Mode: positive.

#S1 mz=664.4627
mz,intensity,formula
88.046,1,
89.061,11,C4H9O2+
113.046,2,
121.067,8,
124.078,1,
133.087,15,
147.081,7,C10H11O+
149.096,3,C10H13O+
155.071,1,C8H11O3+
164.957,2,
165.095,3,
175.090,1,
177.115,6,
233.189,22,
275.106,2,C19H15O2+
275.231,2,
277.216,16,C18H29O2+
278.218,6,
298.971,1,
315.183,2,
321.252,5,
471.329,2,C26H47O7+
606.889,2,
620.126,2,
647.435,20,C34H63O11+ (loss of NH3)
648.434,4,C33H62NO11+ (loss of CH4)
649.454,2,
664.464,100,C34H66NO11+ (precursor)
ID: The ion is C34H66NO11+. Class: Benzene and substituted derivatives. Retention time: 8.6 min.

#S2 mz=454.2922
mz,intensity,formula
102.069,47,
105.072,38,
121.067,95,
146.093,45,
154.859,59,
219.122,29,
240.950,45,
243.121,38,
277.207,23,
282.986,50,
305.187,39,C15H30O4P+
313.276,30,
323.178,27,C18H28O3P+
323.255,23,C20H35O3+
326.201,36,
344.857,30,
371.241,42,
389.720,53,
397.152,33,
412.350,47,
419.218,38,
423.732,41,
440.199,39,
442.291,30,
442.825,36,
446.282,29,
451.294,100,
452.276,27,
ID: LPE 16:0, C21H44NO7P, [M+H]+; lysophosphatidylethanolamine by its class-specific fragments. The spectrum gives chain length, not branching or attachment site. Retention time: 8.9 min.

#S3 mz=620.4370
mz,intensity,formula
87.047,1,
89.060,9,C4H9O2+
121.064,4,C8H9O+
131.066,1,
133.086,10,
147.080,3,C10H11O+
149.096,1,C10H13O+
150.077,1,
165.087,2,
175.099,1,
177.114,6,
210.135,1,
221.133,2,C17H17+
233.192,8,
234.195,3,
239.153,1,
253.142,1,C14H21O4+
277.216,12,C18H29O2+
278.219,1,
321.243,3,C20H33O3+
322.244,1,
375.200,2,C18H31O8+
491.290,3,
492.282,2,C23H42NO10+
603.411,29,C32H59O10+ (loss of NH3)
604.413,9,
605.425,3,
620.437,100,C32H62NO10+ (precursor)
ID: The ion is C32H62NO10+. Class: Benzene and substituted derivatives. Retention time: 9.1 min.

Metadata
Sample origin: Citrus sinensis
MS platform: maXis 4G
Run details: extract: ethanol (100%); material: leaf
Data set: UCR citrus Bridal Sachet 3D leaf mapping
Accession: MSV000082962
